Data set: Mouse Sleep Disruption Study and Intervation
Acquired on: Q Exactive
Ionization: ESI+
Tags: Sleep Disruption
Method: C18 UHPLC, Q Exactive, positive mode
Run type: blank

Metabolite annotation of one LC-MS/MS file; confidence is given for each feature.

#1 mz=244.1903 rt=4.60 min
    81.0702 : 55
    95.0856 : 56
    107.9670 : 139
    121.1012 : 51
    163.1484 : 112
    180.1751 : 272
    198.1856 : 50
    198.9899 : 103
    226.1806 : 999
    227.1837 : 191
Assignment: C13H26NO3+; most likely C13H25NO3 as [M+H]+. No structure assigned. Likely class: Fatty Acyls.
Assigned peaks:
- 81.0702 C6H9+
- 95.0856 C7H11+
- 121.1012 C9H13+
- 163.1484 C12H19+ (CH7NO3 lost)
- 180.1751 C12H22N+ (CH2O2 + H2O lost)
- 198.1856 C12H24NO+ (CH2O2 lost)
- 226.1806 C13H24NO2+ (H2O lost)
Candidates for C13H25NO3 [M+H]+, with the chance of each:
- 13% 13-amino-13-oxotridecanoic acid, NC(=O)CCCCCCCCCCCC(=O)O (in silico)
- 5% N-Undecanoylglycine, CCCCCCCCCCC(=O)NCC(=O)O
- 82% something else

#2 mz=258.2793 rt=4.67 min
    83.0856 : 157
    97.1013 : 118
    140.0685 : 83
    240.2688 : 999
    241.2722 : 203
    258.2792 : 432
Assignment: C16H36NO+; most likely C16H35NO as [M+H]+. No structure assigned.
Assigned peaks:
- 83.0856 C6H11+
- 97.1013 C7H13+
- 240.2688 C16H34N+ (H2O lost)
- 258.2792 C16H36NO+ precursor
Candidates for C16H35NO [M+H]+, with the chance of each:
- 22% 1-aminohexadecan-2-ol, CCCCCCCCCCCCCCC(O)CN
- 3% CCCCCCCCCCCCC(O)CCCN (in silico)
- 75% something else

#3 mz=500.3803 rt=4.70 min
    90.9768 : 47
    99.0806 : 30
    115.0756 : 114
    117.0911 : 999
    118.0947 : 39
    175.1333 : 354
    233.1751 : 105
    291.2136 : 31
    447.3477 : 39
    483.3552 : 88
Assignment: PPG (8), CC(O)COC(C)COC(C)COC(C)COC(C)COC(C)COC(C)COC(C)CO or a close isomer (C24H50O9, [M+NH4]+). Likely class: Organooxygen compounds.
Assigned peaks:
- 115.0756 C6H11O2+
- 117.0911 C6H13O2+
- 175.1333 C9H19O3+
- 233.1751 C12H25O4+
- 483.3552 C24H51O9+ (NH3 lost)
Candidates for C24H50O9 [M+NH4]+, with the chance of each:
- 38% PPG (8), CC(O)COC(C)COC(C)COC(C)COC(C)COC(C)COC(C)COC(C)CO
- 5% OCCCOCCCOCCCOCCCOCCCOCCCOCCCOCCCO
- 4% CC(O)COC(C)COC(C)COC(C)COCC(C)OCC(C)OCC(C)OCC(C)O
- 53% something else

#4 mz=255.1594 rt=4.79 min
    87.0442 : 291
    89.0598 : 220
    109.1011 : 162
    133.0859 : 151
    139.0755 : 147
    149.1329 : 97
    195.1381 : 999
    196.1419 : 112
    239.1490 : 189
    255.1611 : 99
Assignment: C14H23O4+; most likely C14H22O4 as [M+H]+. No structure assigned.
Assigned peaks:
- 87.0442 C4H7O2+
- 109.1011 C8H13+
- 139.0755 C8H11O2+
- 149.1329 C11H17+
- 195.1381 C12H19O2+ (C2H4O2 lost)
- 255.1611 C14H23O4+ precursor

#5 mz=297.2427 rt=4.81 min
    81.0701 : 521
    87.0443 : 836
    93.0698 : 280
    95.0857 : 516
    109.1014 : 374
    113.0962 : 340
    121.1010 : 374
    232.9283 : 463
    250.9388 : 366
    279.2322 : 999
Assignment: The ion is C18H33O3+.
Assigned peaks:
- 81.0701 C6H9+
- 87.0443 C4H7O2+
- 93.0698 C7H9+
- 95.0857 C7H11+
- 109.1014 C8H13+
- 113.0962 C7H13O+
- 121.1010 C9H13+
- 279.2322 C18H31O2+ (H2O lost)

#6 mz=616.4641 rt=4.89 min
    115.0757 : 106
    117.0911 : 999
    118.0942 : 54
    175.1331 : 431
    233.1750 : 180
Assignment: PPG (10), CC(O)COC(C)COC(C)COC(C)COC(C)COC(C)COC(C)COC(C)COC(C)COC(C)CO or a close isomer (C30H62O11, [M+NH4]+). Likely class: Organooxygen compounds.
Assigned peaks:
- 115.0757 C6H11O2+
- 117.0911 C6H13O2+
- 175.1331 C9H19O3+
- 233.1750 C12H25O4+
Candidates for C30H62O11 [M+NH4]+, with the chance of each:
- 24% PPG (10), CC(O)COC(C)COC(C)COC(C)COC(C)COC(C)COC(C)COC(C)COC(C)COC(C)CO
- 10% CC(O)COC(C)COC(C)COC(C)COC(C)COCC(C)OCC(C)OCC(C)OCC(C)OCC(C)O
- 66% something else

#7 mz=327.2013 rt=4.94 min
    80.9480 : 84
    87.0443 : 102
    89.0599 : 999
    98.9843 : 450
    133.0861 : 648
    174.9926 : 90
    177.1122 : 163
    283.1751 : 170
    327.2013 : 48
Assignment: [M+H]+ of C14H30O8: heptaethylene glycol, OCCOCCOCCOCCOCCOCCOCCO. Likely class: Organooxygen compounds.
Assigned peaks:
- 87.0443 C4H7O2+
- 89.0599 C4H9O2+
- 133.0861 C6H13O3+
- 177.1122 C8H17O4+
- 283.1751 C12H27O7+ (C2H4O lost)
- 327.2013 C14H31O8+ precursor
Candidates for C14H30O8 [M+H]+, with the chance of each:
- 96% heptaethylene glycol, OCCOCCOCCOCCOCCOCCOCCO
- 4% something else

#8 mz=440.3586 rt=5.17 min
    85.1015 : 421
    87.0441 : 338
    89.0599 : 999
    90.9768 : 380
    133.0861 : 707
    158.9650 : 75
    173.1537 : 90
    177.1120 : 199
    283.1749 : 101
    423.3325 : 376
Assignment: C22H50NO7+; most likely C22H46O7 as [M+NH4]+. No structure assigned. Likely class: Organooxygen compounds.
Assigned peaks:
- 85.1015 C6H13+
- 87.0441 C4H7O2+
- 89.0599 C4H9O2+
- 133.0861 C6H13O3+
- 173.1537 C10H21O2+
- 177.1120 C8H17O4+
- 283.1749 C12H27O7+
- 423.3325 C22H47O7+ (NH3 lost)
Candidates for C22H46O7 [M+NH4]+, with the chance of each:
- 47% CCCCCCCCCCOCCOCCOCCOCCOCCOCCO
- 4% CC(C)CCCCCCCOCCOCCOCCOCCOCCOCCO
- 49% something else
